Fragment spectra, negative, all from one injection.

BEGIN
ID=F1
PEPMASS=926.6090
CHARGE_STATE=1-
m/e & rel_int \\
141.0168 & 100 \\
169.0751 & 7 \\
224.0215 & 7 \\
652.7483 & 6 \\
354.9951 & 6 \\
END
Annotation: No confident match or formula. Observed at 13.6 min. Energy setting: 30.

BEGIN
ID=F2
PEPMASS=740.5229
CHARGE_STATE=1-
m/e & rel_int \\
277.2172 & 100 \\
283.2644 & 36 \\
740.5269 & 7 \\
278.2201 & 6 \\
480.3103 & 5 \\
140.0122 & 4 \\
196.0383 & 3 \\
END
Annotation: Head-group and chain ions give phosphatidylethanolamine: PE 18:0_18:3, C41H76NO8P, [M-H]-. Observed at 13.3 min. Energy setting: 30.
Assigned peaks: m/z 740.5269 C41H75NO8P- (precursor); m/z 480.3103 C23H47NO7P-; m/z 283.2644 C18H35O2-; m/z 277.2172 C18H29O2-; m/z 140.0122 C2H7NO4P-

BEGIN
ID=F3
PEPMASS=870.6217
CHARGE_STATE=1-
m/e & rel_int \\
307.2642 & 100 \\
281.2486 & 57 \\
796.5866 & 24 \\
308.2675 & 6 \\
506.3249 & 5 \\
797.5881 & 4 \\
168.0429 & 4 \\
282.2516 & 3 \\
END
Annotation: Fragments are those of a phosphatidylcholine. Mass fits PC 18:1_20:2, C46H86NO8P, as [M+CH3COO]-. Observed at 13.7 min. Energy setting: 30.
Assigned peaks: m/z 796.5866 C45H83NO8P-; m/z 506.3249 C25H49NO7P-; m/z 307.2642 C20H35O2-; m/z 281.2486 C18H33O2-

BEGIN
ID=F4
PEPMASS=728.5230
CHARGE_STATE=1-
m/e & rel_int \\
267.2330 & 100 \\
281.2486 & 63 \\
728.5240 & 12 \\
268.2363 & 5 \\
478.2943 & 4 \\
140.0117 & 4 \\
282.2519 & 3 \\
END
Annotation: Lipid: PE 17:1_18:1 (C40H76NO8P, [M-H]-). Observed at 13.1 min. Energy setting: 30.
Assigned peaks: m/z 728.5240 C40H75NO8P- (precursor); m/z 478.2943 C23H45NO7P-; m/z 281.2486 C18H33O2-; m/z 267.2330 C17H31O2-

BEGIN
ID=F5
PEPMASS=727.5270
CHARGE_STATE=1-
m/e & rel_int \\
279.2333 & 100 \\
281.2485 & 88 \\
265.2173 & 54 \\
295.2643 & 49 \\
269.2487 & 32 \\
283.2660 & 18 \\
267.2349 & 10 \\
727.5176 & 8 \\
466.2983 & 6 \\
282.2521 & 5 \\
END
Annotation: Likely formula C41H77O8P ([M-H]-, ion C41H76O8P-). Observed at 13.4 min. Energy setting: 30.
Assigned peaks: m/z 295.2643 C19H35O2-; m/z 281.2485 C18H33O2-; m/z 279.2333 C18H31O2-; m/z 269.2487 C17H33O2-; m/z 265.2173 C17H29O2-
Ranked candidates for C41H77O8P [M-H]-: CCCCCC=CCC=CCCCCCCCCCC(=O)OC(COC(=O)CCCCCCCCCCCCCCCC)COP(=O)(O)OC (0.10); CCCCCCCCC=CCCCCCCCC(=O)OCC(COP(=O)(O)OC)OC(=O)CCCCCCCC=CCCCCCCCCC (0.08); CCCCC=CCC=CCCCCCCCC(=O)OC(COC(=O)CCCCCCCCCCCCCCCCCC)COP(=O)(O)OCC (0.06); CCCCC=CCC=CCCCCCCCC(=O)OC(COC(=O)CCCCCCCCCCCCCCCCCCC)COP(=O)(O)OC (0.04); something else (0.72)

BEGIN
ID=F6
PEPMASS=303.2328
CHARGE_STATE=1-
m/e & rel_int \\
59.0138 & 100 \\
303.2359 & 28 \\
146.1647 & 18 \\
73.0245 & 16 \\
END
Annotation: The ion is C20H31O2-. May be an in-source fragment. Observed at 13.2 min. Energy setting: 30.
Assigned peaks: m/z 303.2359 C20H31O2- (precursor); m/z 59.0138 C2H3O2-

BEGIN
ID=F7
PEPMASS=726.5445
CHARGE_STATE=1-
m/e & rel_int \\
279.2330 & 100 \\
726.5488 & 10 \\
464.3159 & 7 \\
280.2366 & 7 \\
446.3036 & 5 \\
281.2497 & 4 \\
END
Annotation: Likely formula C41H78NO7P ([M-H]-, ion C41H77NO7P-). Observed at 13.7 min. Energy setting: 30.
Assigned peaks: m/z 726.5488 C41H77NO7P- (precursor); m/z 464.3159 C23H47NO6P-; m/z 446.3036 C23H45NO5P-; m/z 279.2330 C18H31O2-

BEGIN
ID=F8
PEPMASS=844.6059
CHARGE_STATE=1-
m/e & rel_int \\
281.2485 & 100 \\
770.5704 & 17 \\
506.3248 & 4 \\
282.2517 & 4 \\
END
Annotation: PC 18:1_18:1, C44H84NO8P, [M+CH3COO]-; phosphatidylcholine by its class-specific fragments. Observed at 13.3 min. Energy setting: 30.
Assigned peaks: m/z 770.5704 C43H81NO8P-; m/z 506.3248 C25H49NO7P-; m/z 281.2485 C18H33O2-

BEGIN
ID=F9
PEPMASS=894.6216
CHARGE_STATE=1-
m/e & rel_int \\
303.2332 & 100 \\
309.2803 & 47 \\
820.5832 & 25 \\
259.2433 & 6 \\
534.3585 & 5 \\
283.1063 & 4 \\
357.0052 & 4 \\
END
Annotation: Level 3: PC 20:1_20:4 | C48H86NO8P | [M+CH3COO]-. Observed at 13.5 min. Energy setting: 30.
Assigned peaks: m/z 309.2803 C20H37O2-; m/z 303.2332 C20H31O2-; m/z 259.2433 C19H31-

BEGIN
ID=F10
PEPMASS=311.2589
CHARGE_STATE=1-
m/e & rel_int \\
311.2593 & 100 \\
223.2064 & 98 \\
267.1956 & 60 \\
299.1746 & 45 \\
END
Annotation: The ion is C19H35O3-. Observed at 13.2 min. Energy setting: 30.
Assigned peaks: m/z 311.2593 C19H35O3- (precursor); m/z 267.1956 C16H27O3-; m/z 223.2064 C15H27O-

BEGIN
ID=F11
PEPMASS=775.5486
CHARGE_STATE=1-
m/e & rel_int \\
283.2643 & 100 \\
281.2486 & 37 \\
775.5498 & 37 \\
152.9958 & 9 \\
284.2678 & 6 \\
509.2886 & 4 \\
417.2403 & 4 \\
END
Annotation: Lipid: PG 18:0_18:1 (C42H81O10P, [M-H]-). Observed at 13.2 min. Energy setting: 30.
Assigned peaks: m/z 775.5498 C42H80O10P- (precursor); m/z 509.2886 C24H46O9P-; m/z 283.2643 C18H35O2-; m/z 281.2486 C18H33O2-; m/z 152.9958 C3H6O5P-

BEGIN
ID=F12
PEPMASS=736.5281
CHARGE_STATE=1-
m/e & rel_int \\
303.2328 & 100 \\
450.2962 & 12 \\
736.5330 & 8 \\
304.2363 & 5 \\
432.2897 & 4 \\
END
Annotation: Likely formula C42H76NO7P ([M-H]-, ion C42H75NO7P-). Observed at 13.5 min. Energy setting: 30.
Assigned peaks: m/z 736.5330 C42H75NO7P- (precursor); m/z 303.2328 C20H31O2-

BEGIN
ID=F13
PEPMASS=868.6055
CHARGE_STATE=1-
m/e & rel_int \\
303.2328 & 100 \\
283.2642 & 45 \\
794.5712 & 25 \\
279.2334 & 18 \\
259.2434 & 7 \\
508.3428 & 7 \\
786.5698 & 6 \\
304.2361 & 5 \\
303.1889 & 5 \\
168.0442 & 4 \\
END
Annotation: PC 18:0_20:4, C46H84NO8P, [M+CH3COO]-; phosphatidylcholine by its class-specific fragments. Double-bond positions are not determined. Observed at 13.5 min. Energy setting: 30.
Assigned peaks: m/z 794.5712 C45H81NO8P-; m/z 303.2328 C20H31O2-; m/z 283.2642 C18H35O2-; m/z 279.2334 C18H31O2-; m/z 259.2434 C19H31-

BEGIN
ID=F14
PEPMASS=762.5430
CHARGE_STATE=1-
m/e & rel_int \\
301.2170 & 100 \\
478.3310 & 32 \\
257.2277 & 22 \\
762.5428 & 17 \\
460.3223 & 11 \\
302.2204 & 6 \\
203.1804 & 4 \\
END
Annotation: Likely formula C44H78NO7P ([M-H]-, ion C44H77NO7P-). Observed at 13.4 min. Energy setting: 30.
Assigned peaks: m/z 762.5428 C44H77NO7P- (precursor); m/z 478.3310 C24H49NO6P-; m/z 301.2170 C20H29O2-; m/z 257.2277 C19H29-

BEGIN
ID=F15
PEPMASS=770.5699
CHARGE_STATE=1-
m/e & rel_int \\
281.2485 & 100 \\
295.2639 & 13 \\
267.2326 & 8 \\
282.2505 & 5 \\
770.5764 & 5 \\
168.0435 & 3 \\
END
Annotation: Likely formula C43H82NO8P ([M-H]-, ion C43H81NO8P-). Observed at 13.6 min. Energy setting: 30.
Assigned peaks: m/z 770.5764 C43H81NO8P- (precursor); m/z 295.2639 C19H35O2-; m/z 281.2485 C18H33O2-; m/z 267.2326 C17H31O2-

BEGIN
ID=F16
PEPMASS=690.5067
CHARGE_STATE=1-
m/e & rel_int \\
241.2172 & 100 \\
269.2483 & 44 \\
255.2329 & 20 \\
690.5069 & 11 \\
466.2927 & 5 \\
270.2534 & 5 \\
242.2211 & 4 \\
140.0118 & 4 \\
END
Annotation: PE 32:0, C37H74NO8P, [M-H]-; phosphatidylethanolamine by its class-specific fragments. Observed at 13.3 min. Energy setting: 30.
Assigned peaks: m/z 690.5069 C37H73NO8P- (precursor); m/z 466.2927 C22H45NO7P-; m/z 269.2483 C17H33O2-; m/z 255.2329 C16H31O2-; m/z 241.2172 C15H29O2-

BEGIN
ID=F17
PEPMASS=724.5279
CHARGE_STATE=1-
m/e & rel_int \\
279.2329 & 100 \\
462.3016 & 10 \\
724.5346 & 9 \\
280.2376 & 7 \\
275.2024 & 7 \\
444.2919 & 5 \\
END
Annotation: Likely formula C41H76NO7P ([M-H]-, ion C41H75NO7P-). Observed at 13.4 min. Energy setting: 30.
Assigned peaks: m/z 724.5346 C41H75NO7P- (precursor); m/z 279.2329 C18H31O2-; m/z 275.2024 C18H27O2-

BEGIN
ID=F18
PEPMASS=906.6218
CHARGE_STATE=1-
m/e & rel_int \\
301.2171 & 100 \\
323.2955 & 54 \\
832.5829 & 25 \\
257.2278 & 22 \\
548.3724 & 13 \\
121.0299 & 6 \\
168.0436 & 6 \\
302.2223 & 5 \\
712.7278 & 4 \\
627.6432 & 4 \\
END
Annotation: Fragments are those of a phosphatidylcholine. Mass fits PC 20:5_21:1, C49H86NO8P, as [M+CH3COO]-. Observed at 13.6 min. Energy setting: 30.
Assigned peaks: m/z 627.6432 C44H83O-; m/z 548.3724 C28H55NO7P-; m/z 323.2955 C21H39O2-; m/z 301.2171 C20H29O2-; m/z 257.2278 C19H29-; m/z 168.0436 C4H11NO4P-; m/z 121.0299 C7H5O2-

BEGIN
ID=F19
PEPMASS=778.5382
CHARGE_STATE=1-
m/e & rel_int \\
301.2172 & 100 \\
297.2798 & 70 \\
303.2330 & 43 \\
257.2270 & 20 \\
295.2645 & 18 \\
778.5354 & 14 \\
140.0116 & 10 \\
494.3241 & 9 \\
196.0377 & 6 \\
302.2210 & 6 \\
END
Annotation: Lipid: PE 19:0_20:5 (C44H78NO8P, [M-H]-). Observed at 13.5 min. Energy setting: 30.
Assigned peaks: m/z 778.5354 C44H77NO8P- (precursor); m/z 494.3241 C24H49NO7P-; m/z 303.2330 C20H31O2-; m/z 301.2172 C20H29O2-; m/z 297.2798 C19H37O2-; m/z 295.2645 C19H35O2-; m/z 257.2270 C19H29-; m/z 196.0377 C5H11NO5P-; m/z 140.0116 C2H7NO4P-

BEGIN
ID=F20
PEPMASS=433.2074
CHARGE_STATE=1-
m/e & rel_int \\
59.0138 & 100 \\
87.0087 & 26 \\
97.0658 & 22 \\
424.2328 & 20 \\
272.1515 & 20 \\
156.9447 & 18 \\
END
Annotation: The ion is C20H33O10-. Observed at 13.4 min. Energy setting: 30.
Assigned peaks: m/z 97.0658 C6H9O-; m/z 87.0087 C3H3O3-; m/z 59.0138 C2H3O2-

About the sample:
Acquired on: Thermo Orbitrap ID-X Tribrid
Preparation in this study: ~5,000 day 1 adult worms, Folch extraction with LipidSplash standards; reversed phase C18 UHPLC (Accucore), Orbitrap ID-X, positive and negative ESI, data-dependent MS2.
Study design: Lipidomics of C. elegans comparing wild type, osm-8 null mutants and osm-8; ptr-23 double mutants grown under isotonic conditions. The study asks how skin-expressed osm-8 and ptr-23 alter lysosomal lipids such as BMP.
Run details: method: negative mode lipidomics, C18; run type: pooled QC; material: Worms; chromatography: Reversed phase; Thermo Accucore Vanquish C18+ UHPLC (100 x 2.1mm, 1.5um)
Title: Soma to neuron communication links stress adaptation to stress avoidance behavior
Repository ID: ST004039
